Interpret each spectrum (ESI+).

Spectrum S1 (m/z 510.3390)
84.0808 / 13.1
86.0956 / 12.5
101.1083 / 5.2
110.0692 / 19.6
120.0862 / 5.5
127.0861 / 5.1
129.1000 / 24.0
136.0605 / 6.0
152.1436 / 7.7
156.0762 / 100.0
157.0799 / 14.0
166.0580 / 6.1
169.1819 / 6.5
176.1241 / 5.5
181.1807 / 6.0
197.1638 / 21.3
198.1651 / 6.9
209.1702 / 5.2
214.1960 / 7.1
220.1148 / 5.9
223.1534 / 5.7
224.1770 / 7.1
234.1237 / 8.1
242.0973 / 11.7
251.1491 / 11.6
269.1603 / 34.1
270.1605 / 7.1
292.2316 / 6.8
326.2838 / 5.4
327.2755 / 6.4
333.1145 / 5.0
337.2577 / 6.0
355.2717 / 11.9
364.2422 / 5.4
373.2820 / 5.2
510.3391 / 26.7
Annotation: C24H44N7O5+; most likely C24H43N7O5 as [M+H]+. No structure assigned. Likely class: Polypeptides. It comes off at 2.8 min.
Peak assignments: 510.3391 precursor | 373.2820 C18H37N4O4+ | 327.2755 C17H35N4O2+ | 270.1605 C16H20N3O+ | 269.1603 C12H21N4O3+ | 242.0973 C18H12N+ | 234.1237 C12H16N3O2+ | 223.1534 C10H23O5+ | 197.1638 C11H21N2O+ | 156.0762 C6H10N3O2+ | 152.1436 C10H18N+ | 136.0605 C4H10NO4+ | 127.0861 C6H11N2O+ | 101.1083 C5H13N2+ | 86.0956 C5H12N+ | 84.0808 C5H10N+

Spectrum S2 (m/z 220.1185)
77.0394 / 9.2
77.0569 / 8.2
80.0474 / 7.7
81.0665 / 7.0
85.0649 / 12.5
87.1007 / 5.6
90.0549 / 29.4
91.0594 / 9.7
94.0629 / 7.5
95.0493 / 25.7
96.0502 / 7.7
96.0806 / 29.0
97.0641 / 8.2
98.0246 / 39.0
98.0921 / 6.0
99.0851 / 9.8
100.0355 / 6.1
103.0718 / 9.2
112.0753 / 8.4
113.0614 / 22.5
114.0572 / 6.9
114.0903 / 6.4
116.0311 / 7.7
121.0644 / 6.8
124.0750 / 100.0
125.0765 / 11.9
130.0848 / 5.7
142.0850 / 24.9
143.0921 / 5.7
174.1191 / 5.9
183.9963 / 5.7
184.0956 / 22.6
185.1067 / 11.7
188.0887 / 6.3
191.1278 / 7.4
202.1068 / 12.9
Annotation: Composition C9H18NO5+; not identified further. Likely class: Organooxygen compounds. It comes off at 2.7 min.
Peak assignments: 202.1068 C9H16NO4+ (H2O lost) | 184.0956 C9H14NO3+ (2 H2O lost) | 124.0750 C7H10NO+ (C2H8O4 lost) | 121.0644 C8H9O+ (CH9NO4 lost) | 114.0903 C6H12NO+ | 112.0753 C6H10NO+ | 98.0246 C4H4NO2+ | 97.0641 C6H9O+ | 96.0806 C6H10N+ | 95.0493 C6H7O+ | 90.0549 C3H8NO2+ | 85.0649 C5H9O+ | 77.0394 C6H5+

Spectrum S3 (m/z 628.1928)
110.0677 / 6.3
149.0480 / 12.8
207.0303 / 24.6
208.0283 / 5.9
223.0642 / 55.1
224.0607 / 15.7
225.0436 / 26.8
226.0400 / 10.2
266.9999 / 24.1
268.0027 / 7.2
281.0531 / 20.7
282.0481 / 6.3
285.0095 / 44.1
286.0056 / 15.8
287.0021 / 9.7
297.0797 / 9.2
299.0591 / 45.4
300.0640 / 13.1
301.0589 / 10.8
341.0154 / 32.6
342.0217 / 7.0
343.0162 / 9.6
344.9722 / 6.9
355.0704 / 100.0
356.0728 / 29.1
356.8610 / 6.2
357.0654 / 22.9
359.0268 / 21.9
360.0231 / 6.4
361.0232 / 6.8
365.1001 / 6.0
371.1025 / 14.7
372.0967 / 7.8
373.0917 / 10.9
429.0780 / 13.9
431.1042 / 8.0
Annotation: Formula only (level 4): ion C27H34NO16+; adduct uncertain. It comes off at 12.0 min.
Peak assignments: 431.1042 C14H23O15+ | 429.0780 C13H19NO15+• | 373.0917 C19H17O8+ | 371.1025 C19H17NO7+• | 361.0232 C9H13O15+ | 357.0654 C11H17O13+ | 355.0704 C8H19O15+ | 343.0162 C9H11O14+ | 341.0154 C13H9O11+ | 301.0589 C15H11NO6+• | 299.0591 C9H15O11+ | 297.0797 C10H17O10+ | 287.0021 C10H7O10+ | 286.0056 C6H8NO12+ | 285.0095 C7H9O12+ | 281.0531 C12H11NO7+• | 266.9999 C7H7O11+ | 225.0436 C13H7NO3+• | 223.0642 C14H9NO2+• | 207.0303 C10H7O5+ | 149.0480 C8H7NO2+•

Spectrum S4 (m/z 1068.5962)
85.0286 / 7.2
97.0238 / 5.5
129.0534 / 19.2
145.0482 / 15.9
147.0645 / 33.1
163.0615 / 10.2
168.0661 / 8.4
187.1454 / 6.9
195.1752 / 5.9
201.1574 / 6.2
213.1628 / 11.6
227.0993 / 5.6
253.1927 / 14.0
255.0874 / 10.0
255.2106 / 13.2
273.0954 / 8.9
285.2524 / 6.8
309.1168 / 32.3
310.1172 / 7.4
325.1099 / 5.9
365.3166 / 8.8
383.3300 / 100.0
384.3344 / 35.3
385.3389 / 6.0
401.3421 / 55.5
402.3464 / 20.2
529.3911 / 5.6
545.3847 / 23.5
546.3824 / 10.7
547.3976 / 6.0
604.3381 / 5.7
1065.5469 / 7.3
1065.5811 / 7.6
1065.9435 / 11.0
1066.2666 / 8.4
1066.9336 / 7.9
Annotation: C51H90NO22+; most likely C51H86O22 as [M+NH4]+. No structure assigned. Likely class: Steroids and steroid derivatives. It comes off at 6.0 min.
Peak assignments: 401.3421 C27H45O2+ | 383.3300 C27H43O+ | 309.1168 C12H21O9+ | 273.0954 C12H17O7+ | 255.2106 C19H27+ | 255.0874 C12H15O6+ | 213.1628 C16H21+ | 195.1752 C13H23O+ | 168.0661 C8H10NO3+ | 147.0645 C6H11O4+ | 85.0286 C4H5O2+

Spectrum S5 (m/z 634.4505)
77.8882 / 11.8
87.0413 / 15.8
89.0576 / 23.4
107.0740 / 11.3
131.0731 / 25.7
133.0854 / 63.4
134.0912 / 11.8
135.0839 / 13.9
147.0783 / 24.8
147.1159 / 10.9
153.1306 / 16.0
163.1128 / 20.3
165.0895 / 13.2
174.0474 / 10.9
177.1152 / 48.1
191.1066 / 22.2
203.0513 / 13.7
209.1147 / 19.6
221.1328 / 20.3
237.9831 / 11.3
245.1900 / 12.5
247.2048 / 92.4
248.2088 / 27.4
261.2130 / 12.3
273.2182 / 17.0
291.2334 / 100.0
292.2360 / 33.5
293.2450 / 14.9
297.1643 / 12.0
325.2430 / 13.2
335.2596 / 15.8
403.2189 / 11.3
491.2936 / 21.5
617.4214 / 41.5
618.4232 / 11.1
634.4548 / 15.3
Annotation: Composition C33H64NO10+; not identified further. Likely class: Phenol ethers. It comes off at 9.4 min.
Peak assignments: 634.4548 precursor | 403.2189 C19H33NO8+• | 335.2596 C21H35O3+ | 297.1643 C23H21+ | 291.2334 C19H31O2+ | 247.2048 C17H27O+ | 245.1900 C17H25O+ | 221.1328 C17H17+ | 191.1066 C12H15O2+ | 177.1152 C11H15NO+• | 163.1128 C11H15O+ | 147.1159 C11H15+ | 133.0854 C6H13O3+

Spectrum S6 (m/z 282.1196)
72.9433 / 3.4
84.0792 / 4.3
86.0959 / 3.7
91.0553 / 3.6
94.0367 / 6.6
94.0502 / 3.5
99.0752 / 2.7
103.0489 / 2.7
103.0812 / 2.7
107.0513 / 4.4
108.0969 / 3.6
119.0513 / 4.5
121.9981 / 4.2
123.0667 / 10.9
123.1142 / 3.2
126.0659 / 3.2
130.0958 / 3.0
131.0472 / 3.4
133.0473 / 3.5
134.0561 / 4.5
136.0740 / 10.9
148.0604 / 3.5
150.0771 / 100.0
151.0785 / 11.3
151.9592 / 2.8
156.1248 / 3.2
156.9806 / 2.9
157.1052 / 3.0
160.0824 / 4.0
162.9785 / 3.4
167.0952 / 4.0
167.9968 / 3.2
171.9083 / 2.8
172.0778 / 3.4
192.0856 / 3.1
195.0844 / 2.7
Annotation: Composition C11H16N5O4+; not identified further. Likely class: Purine nucleosides. It comes off at 2.8 min.
Peak assignments: 150.0771 C6H8N5+ | 134.0561 C3H8N3O3+ | 123.0667 C5H7N4+ | 121.9981 C4N3O2+

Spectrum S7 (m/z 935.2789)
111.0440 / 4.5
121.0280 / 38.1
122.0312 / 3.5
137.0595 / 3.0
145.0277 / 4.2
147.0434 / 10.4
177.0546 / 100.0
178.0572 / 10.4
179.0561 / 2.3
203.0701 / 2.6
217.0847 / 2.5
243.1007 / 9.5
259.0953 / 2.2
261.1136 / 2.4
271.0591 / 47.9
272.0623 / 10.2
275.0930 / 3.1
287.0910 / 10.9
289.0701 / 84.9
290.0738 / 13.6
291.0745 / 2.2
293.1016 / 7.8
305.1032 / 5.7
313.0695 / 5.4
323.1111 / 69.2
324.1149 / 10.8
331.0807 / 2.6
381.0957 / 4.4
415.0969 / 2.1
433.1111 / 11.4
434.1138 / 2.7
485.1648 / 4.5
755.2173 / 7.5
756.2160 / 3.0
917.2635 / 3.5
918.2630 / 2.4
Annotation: C43H51O23+; most likely C43H50O23 as [M+H]+. No structure assigned. It comes off at 5.2 min.
Ranked candidates for C43H50O23 [M+H]+: 16% COc1cc(C=CC(=O)OC2C(C)OC(OCC3OC(OC4=C(c5ccc(O)c(O)c5)OC5=CC(O)C=C(OC6OC(CO)C(O)C(O)C6O)C5=C4)C(O)C(O)C3O)C(O)C2O)ccc1O (in silico) | 84% none of these
Peak assignments: 755.2173 C37H39O17+ | 485.1648 C22H29O12+ | 433.1111 C21H21O10+ | 381.0957 C21H17O7+ | 323.1111 C16H19O7+ | 313.0695 C17H13O6+ | 305.1032 C16H17O6+ | 293.1016 C15H17O6+ | 289.0701 C15H13O6+ | 287.0910 C16H15O5+ | 271.0591 C15H11O5+ | 243.1007 C15H15O3+ | 177.0546 C10H9O3+ | 147.0434 C9H7O2+ | 145.0277 C9H5O2+ | 121.0280 C7H5O2+ | 111.0440 C6H7O2+

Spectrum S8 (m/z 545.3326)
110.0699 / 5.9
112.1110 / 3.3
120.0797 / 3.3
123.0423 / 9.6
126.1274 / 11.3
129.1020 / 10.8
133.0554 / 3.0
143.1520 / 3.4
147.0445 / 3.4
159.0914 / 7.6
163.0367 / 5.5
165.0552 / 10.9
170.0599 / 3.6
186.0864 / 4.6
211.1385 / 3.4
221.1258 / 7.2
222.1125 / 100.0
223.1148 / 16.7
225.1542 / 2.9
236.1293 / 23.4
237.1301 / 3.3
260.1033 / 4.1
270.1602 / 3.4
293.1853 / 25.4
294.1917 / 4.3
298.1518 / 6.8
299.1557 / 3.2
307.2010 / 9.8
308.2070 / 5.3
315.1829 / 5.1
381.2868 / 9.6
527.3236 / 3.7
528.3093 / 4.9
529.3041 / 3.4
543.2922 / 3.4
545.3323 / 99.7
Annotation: C29H45N4O6+; most likely C29H44N4O6 as [M+H]+. No structure assigned. Likely class: Phenols. It comes off at 4.0 min.
Ranked candidates for C29H44N4O6 [M+H]+: 7% NCCCN(CCCCCN(CCCN)C(=O)CCc1ccc(O)c(O)c1)C(=O)CCc1ccc(O)c(O)c1 | 5% O=C(CCc1ccc(O)c(O)c1)NCCCCNCCCCNCCCNC(=O)CCc1ccc(O)c(O)c1 (in silico) | 3% NCCCN(CCCCNCCCCNC(=O)CCc1ccc(O)c(O)c1)C(=O)CCc1ccc(O)c(O)c1 (in silico) | 85% none of these
Peak assignments: 545.3323 precursor | 528.3093 C29H42N3O6+ (NH3 lost) | 381.2868 C20H37N4O3+ | 308.2070 C14H30NO6+ | 307.2010 C17H27N2O3+ | 293.1853 C16H25N2O3+ | 260.1033 C13H14N3O3+ | 236.1293 C13H18NO3+ | 222.1125 C12H16NO3+ | 186.0864 C7H12N3O3+ | 165.0552 C9H9O3+ | 159.0914 C10H11N2+ | 126.1274 C8H16N+

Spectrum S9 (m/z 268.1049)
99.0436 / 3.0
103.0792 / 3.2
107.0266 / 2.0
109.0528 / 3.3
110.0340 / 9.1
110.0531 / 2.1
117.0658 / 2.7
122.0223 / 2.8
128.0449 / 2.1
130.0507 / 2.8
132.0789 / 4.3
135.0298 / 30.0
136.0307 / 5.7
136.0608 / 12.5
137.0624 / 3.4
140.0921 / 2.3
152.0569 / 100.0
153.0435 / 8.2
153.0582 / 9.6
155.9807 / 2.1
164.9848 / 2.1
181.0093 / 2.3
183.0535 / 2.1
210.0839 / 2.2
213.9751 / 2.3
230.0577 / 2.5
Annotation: C10H13N5O4, [M+H]+: 2'-Deoxyguanosine or an isomer (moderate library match). c1(N)nc(=O)c2ncn(C3CC(O)C(CO)O3)c2[nH]1. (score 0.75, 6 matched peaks). It comes off at 1.7 min.
Peak assignments: 152.0569 C5H6N5O+ | 135.0298 C5H3N4O+ | 117.0658 C4H9N2O2+ | 110.0340 C4H4N3O+

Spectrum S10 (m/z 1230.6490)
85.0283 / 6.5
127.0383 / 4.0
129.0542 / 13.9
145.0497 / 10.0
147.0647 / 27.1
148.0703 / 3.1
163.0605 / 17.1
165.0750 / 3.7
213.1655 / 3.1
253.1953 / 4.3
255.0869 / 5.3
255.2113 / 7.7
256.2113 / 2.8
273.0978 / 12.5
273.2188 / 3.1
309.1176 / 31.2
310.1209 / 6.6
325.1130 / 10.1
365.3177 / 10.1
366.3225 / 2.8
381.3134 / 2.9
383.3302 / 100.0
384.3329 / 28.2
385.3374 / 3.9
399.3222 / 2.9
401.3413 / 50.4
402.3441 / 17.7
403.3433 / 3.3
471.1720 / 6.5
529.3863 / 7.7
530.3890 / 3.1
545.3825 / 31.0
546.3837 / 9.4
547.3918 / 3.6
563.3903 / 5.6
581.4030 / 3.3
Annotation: C57H100NO27+; most likely C57H96O27 as [M+NH4]+. No structure assigned. It comes off at 5.7 min.
Peak assignments: 401.3413 C27H45O2+ | 383.3302 C27H43O+ | 365.3177 C27H41+ | 325.1130 C12H21O10+ | 309.1176 C12H21O9+ | 273.0978 C12H17O7+ | 255.2113 C19H27+ | 255.0869 C12H15O6+ | 253.1953 C19H25+ | 163.0605 C6H11O5+ | 147.0647 C6H11O4+ | 145.0497 C6H9O4+ | 129.0542 C6H9O3+ | 85.0283 C4H5O2+

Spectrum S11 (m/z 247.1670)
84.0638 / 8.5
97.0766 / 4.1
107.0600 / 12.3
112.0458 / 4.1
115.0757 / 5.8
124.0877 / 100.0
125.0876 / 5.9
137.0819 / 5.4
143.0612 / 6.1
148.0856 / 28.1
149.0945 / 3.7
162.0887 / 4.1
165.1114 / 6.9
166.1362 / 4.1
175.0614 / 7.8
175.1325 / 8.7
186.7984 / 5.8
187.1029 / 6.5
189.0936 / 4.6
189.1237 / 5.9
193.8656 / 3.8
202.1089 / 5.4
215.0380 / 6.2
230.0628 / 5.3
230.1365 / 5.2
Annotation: Composition C12H19N6+; not identified further. It comes off at 11.6 min.
Peak assignments: 202.1089 C10H12N5+ (C2H7N lost) | 143.0612 C9H7N2+ | 137.0819 C6H9N4+ | 124.0877 C6H10N3+ | 107.0600 C6H7N2+ | 97.0766 C5H9N2+

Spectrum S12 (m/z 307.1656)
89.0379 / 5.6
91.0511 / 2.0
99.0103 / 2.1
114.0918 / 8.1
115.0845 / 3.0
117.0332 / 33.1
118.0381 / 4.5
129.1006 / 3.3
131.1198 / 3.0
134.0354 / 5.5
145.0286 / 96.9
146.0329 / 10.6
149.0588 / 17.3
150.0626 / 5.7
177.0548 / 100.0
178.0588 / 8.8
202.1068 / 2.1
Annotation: Neutral formula C16H22N2O4 ([M+H]+); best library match N-(4-acetamidobutyl)-3-(4-hydroxy-3-methoxyphenyl)prop-2-enamide, SMILES COc1cc(C=CC(=O)NCCCCNC(C)=O)ccc1O. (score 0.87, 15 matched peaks). It comes off at 4.9 min.
Peak assignments: 177.0548 C10H9O3+ feruloyl acylium | 149.0588 C9H9O2+ (piece *C=Cc1ccc(O)c(OC)c1) | 145.0286 C9H5O2+ | 117.0332 C8H5O+ | 114.0918 C6H12NO+ (piece *CCCCNC(C)=O) | 91.0511 C2H7N2O2+ | 89.0379 C7H5+

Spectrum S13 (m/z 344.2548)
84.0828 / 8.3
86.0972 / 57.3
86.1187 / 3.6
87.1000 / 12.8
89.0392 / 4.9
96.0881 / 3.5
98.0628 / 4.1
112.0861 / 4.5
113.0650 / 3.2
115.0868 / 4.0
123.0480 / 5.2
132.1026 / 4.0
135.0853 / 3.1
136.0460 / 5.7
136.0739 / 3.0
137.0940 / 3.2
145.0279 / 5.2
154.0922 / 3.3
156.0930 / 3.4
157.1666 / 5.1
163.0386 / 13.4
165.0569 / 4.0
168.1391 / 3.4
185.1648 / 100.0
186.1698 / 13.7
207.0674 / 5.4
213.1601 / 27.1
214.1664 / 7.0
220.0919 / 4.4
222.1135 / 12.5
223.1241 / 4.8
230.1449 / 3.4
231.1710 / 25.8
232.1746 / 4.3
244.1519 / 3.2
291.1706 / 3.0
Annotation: C17H34N3O4+; most likely C17H33N3O4 as [M+H]+. No structure assigned. Likely class: Polypeptides. It comes off at 4.9 min.
Peak assignments: 231.1710 C11H23N2O3+ | 213.1601 C11H21N2O2+ | 185.1648 C10H21N2O+ | 163.0386 C9H7O3+ | 145.0279 C9H5O2+ | 132.1026 C6H14NO2+ | 115.0868 C5H11N2O+ | 112.0861 C5H10N3+ | 89.0392 C7H5+ | 86.0972 C5H12N+

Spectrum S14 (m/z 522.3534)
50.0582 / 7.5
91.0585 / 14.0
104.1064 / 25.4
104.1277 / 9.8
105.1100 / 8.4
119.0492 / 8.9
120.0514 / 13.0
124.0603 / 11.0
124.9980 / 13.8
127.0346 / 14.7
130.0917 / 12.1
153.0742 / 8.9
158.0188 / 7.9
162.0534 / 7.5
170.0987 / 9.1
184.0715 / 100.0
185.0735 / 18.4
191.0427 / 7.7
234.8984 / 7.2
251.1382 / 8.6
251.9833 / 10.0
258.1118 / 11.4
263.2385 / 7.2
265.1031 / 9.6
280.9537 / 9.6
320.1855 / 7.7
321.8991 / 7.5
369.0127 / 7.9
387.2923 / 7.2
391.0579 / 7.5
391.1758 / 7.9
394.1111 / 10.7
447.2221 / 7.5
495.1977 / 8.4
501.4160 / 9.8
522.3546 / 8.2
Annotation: Level 3: LPC 18:1 | C26H52NO7P | [M+H]+. It comes off at 8.9 min.
Peak assignments: 522.3546 precursor | 263.2385 C18H31O+ | 124.0603 C3H10NO4+ | 119.0492 C8H7O+ | 104.1064 C5H14NO+

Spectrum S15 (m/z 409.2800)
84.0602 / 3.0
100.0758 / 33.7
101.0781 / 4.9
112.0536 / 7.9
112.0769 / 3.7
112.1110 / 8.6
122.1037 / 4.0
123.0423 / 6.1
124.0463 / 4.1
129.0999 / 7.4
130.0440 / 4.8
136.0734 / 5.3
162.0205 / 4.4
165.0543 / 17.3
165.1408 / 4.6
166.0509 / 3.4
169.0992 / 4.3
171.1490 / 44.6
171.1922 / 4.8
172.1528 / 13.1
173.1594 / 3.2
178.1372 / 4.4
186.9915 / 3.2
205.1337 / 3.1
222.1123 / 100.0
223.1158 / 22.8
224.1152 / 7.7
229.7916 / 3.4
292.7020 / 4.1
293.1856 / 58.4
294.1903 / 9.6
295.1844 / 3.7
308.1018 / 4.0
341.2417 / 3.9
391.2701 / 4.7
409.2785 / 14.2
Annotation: C21H37N4O4+; most likely C21H36N4O4 as [M+H]+. No structure assigned. Likely class: Phenols. It comes off at 2.1 min.
Ranked candidates for C21H36N4O4 [M+H]+: 20% CC(=O)NCCCNCCCCNCCCNC(=O)CCc1ccc(O)c(O)c1 (in silico) | 3% CC(=O)NCCCNCCCCN(CCCN)C(=O)CCc1ccc(O)c(O)c1 (in silico) | 77% none of these
Peak assignments: 409.2785 precursor | 391.2701 C21H35N4O3+ (H2O lost) | 293.1856 C16H25N2O3+ | 222.1123 C12H16NO3+ | 171.1490 C9H19N2O+ | 165.0543 C9H9O3+ | 112.1110 C7H14N+ | 100.0758 C5H10NO+

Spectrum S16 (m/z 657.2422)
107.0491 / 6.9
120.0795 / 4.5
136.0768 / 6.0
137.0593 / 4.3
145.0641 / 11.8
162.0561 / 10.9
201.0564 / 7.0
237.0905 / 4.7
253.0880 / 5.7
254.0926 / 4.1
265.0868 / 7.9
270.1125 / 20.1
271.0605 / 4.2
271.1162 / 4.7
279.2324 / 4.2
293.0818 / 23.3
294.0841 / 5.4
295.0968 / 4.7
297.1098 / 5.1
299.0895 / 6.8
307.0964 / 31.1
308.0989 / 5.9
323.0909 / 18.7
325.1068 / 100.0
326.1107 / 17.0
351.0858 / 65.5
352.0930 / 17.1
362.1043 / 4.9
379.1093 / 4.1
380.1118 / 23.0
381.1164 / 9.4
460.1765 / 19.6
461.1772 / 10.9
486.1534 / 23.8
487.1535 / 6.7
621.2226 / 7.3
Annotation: C36H37N2O10+; most likely C36H36N2O10 as [M+H]+. No structure assigned. It comes off at 5.9 min.
Ranked candidates for C36H36N2O10 [M+H]+: 20% COc1cc(C2Oc3c(OC)cc(C=CC(=O)NCC(O)c4ccc(O)cc4)cc3C2C(=O)NCC(O)c2ccc(O)cc2)ccc1O (in silico) | 80% none of these
Peak assignments: 621.2226 C36H33N2O8+ (2 H2O lost) | 487.1535 C27H23N2O7+ | 486.1534 C28H24NO7+ | 460.1765 C27H26NO6+ | 380.1118 C21H18NO6+ | 379.1093 C24H15N2O3+ | 362.1043 C21H16NO5+ | 352.0930 C20H16O6+• | 351.0858 C20H15O6+ | 325.1068 C19H17O5+ | 323.0909 C19H15O5+ | 307.0964 C19H15O4+ | 297.1098 C13H17N2O6+ | 295.0968 C18H15O4+ | 293.0818 C18H13O4+ | 271.0605 C15H11O5+ | 270.1125 C16H16NO3+ | 265.0868 C17H13O3+ | 237.0905 C16H13O2+ | 162.0561 C9H8NO2+ | 145.0641 C10H9O+ | 137.0593 C8H9O2+ | 136.0768 C8H10NO+ | 107.0491 C7H7O+

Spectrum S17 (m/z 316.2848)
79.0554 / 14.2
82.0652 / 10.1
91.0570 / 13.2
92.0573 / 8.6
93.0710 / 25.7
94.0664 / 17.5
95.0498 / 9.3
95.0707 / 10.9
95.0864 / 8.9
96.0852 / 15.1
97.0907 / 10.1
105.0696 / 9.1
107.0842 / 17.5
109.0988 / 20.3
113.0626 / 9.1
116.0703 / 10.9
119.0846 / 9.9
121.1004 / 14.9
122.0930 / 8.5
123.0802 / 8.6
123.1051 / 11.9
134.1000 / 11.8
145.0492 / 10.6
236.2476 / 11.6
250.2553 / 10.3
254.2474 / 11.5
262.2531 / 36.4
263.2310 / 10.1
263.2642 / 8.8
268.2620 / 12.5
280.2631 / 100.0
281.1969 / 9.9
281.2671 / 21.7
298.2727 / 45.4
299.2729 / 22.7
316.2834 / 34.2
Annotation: Composition C18H38NO3+; not identified further. It comes off at 7.6 min.
Ranked candidates for C18H37NO3 [M+H]+: 10% Prosopine, CC(O)CCCCCCCCCCC1CCC(O)C(CO)N1 | 4% CC1NC(CCCCCCCCCCC(O)CO)CCC1O | 86% none of these
Peak assignments: 316.2834 precursor | 298.2727 C18H36NO2+ (H2O lost) | 280.2631 C18H34NO+ (2 H2O lost) | 268.2620 C17H34NO+ (CH4O2 lost) | 262.2531 C18H32N+ (3 H2O lost) | 254.2474 C16H32NO+ (C2H6O2 lost) | 123.0802 C8H11O+ | 121.1004 C9H13+ | 119.0846 C9H11+ | 116.0703 C5H10NO2+ | 105.0696 C8H9+ | 95.0864 C7H11+ | 95.0498 C6H7O+ | 93.0710 C7H9+ | 82.0652 C5H8N+

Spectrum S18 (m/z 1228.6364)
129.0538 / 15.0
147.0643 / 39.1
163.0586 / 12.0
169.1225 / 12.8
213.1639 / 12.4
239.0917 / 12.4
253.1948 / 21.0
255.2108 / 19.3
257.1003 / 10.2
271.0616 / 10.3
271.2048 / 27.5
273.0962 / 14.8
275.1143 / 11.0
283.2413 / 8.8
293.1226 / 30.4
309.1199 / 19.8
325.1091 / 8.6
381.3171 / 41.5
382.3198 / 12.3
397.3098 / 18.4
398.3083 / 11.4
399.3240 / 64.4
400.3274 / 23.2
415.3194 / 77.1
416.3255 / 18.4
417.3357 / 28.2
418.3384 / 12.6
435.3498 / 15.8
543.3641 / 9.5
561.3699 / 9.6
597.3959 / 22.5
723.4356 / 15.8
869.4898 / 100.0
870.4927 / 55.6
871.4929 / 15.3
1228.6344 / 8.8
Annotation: Composition C57H98NO27+; not identified further. Likely class: Steroids and steroid derivatives. It comes off at 5.5 min.
Peak assignments: 1228.6344 precursor | 870.4927 C37H76NO21+ | 417.3357 C27H45O3+ | 415.3194 C27H43O3+ | 399.3240 C27H43O2+ | 397.3098 C27H41O2+ | 381.3171 C27H41O+ | 309.1199 C12H21O9+ | 293.1226 C12H21O8+ | 283.2413 C21H31+ | 275.1143 C12H19O7+ | 273.0962 C12H17O7+ | 271.2048 C19H27O+ | 271.0616 C15H11O5+ | 257.1003 C12H17O6+ | 255.2108 C19H27+ | 253.1948 C19H25+ | 239.0917 C12H15O5+ | 213.1639 C16H21+ | 169.1225 C10H17O2+ | 147.0643 C6H11O4+ | 129.0538 C6H9O3+

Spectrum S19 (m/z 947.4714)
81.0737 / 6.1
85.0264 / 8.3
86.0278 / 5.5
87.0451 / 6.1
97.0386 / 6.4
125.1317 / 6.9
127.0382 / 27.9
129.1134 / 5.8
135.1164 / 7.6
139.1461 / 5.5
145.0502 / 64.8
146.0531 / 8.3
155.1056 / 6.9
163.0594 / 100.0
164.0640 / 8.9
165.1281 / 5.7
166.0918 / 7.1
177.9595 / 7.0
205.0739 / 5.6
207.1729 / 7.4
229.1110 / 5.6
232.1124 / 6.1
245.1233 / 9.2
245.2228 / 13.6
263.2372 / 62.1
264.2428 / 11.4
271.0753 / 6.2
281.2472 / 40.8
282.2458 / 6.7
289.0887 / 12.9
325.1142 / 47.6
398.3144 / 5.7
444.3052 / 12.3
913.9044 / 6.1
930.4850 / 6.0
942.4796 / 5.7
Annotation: C42H75O23+; most likely C42H74O23 as [M+H]+. No structure assigned. It comes off at 6.5 min.
Ranked candidates for C42H74O23 [M+H]+: 19% CC(CCCCCCC=CCCCCCCCC(=O)OC1OC(CO)C(O)C(O)C1OC1OC(CO)C(O)C(O)C1O)OC1OC(CO)C(O)C(O)C1OC1OC(CO)C(O)C(O)C1O | 81% none of these
Peak assignments: 325.1142 C12H21O10+ | 281.2472 C18H33O2+ | 271.0753 C19H11O2+ | 263.2372 C18H31O+ | 207.1729 C14H23O+ | 165.1281 C11H17O+ | 163.0594 C6H11O5+ | 155.1056 C9H15O2+ | 145.0502 C6H9O4+ | 135.1164 C10H15+ | 127.0382 C6H7O3+ | 125.1317 C9H17+ | 87.0451 C4H7O2+

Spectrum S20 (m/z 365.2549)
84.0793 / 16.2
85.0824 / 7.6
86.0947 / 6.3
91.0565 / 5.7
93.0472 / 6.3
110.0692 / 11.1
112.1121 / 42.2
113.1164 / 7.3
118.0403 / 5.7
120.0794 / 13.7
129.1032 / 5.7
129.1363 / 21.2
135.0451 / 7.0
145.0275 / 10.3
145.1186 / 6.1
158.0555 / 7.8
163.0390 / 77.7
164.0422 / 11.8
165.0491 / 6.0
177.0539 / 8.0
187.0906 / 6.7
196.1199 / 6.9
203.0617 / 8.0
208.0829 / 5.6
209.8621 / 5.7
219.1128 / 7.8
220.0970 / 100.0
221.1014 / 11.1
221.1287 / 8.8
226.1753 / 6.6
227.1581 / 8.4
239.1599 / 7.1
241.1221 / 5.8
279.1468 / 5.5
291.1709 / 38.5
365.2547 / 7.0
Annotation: C19H33N4O3+; most likely C19H32N4O3 as [M+H]+. No structure assigned. It comes off at 4.2 min.
Ranked candidates for C19H32N4O3 [M+H]+: 21% COC(=O)c1ccc(C(=O)NCCCNCCCCNCCCN)cc1 | 15% NCCCNCCCCNCCCNC(=O)C=Cc1ccc(O)c(O)c1 (in silico) | 64% none of these
Peak assignments: 365.2547 precursor | 291.1709 C16H23N2O3+ (C3H10N2 lost) | 279.1468 C13H19N4O3+ (C6H14 lost) | 221.1287 C12H17N2O2+ | 220.0970 C12H14NO3+ | 219.1128 C12H15N2O2+ | 177.0539 C10H9O3+ | 163.0390 C9H7O3+ | 158.0555 C5H8N3O3+ | 145.0275 C9H5O2+ | 135.0451 C8H7O2+ | 118.0403 C6H4N3+ | 112.1121 C7H14N+

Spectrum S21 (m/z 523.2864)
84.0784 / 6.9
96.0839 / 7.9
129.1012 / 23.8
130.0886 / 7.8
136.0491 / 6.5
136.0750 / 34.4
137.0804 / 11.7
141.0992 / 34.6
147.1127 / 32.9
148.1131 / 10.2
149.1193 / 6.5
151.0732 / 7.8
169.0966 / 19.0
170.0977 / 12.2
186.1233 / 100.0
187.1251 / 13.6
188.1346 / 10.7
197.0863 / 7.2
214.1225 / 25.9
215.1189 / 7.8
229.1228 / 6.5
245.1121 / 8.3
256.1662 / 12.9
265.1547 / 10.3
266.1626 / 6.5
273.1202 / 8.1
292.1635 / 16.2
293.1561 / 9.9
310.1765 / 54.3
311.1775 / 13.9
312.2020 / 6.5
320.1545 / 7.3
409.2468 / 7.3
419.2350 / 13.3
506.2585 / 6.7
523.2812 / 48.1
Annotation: C24H39N6O7+; most likely C24H38N6O7 as [M+H]+. No structure assigned. Likely class: Polypeptides. It comes off at 2.0 min.
Ranked candidates for C24H38N6O7 [M+H]+: 19% CC(C)C(NC(=O)C(N)CC(N)=O)C(=O)NC(Cc1ccc(O)cc1)C(=O)NC(CCCCN)C(=O)O (in silico) | 81% none of these
Peak assignments: 506.2585 C24H36N5O7+ (NH3 lost) | 419.2350 C17H33N5O7+• | 320.1545 C11H22N5O6+ | 310.1765 C15H24N3O4+ | 293.1561 C9H21N6O5+ | 273.1202 C10H17N4O5+ | 265.1547 C14H21N2O3+ | 256.1662 C12H22N3O3+ | 229.1228 C15H17O2+ | 215.1189 C13H15N2O+ | 214.1225 C14H16NO+ | 186.1233 C8H16N3O2+ | 169.0966 C8H13N2O2+ | 147.1127 C6H15N2O2+ | 136.0750 C8H10NO+

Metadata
Organism: Solanum tuberosum
Mass spectrometer: maXis Impact
This injection: flesh color: Red; strain: Mountain Rose; material: potato tuber; method: C18 reversed-phase, positive polarity, maXis Impact; treatment: Steamed
Dataset: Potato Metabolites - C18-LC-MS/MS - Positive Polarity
Keywords: Potato metabolites
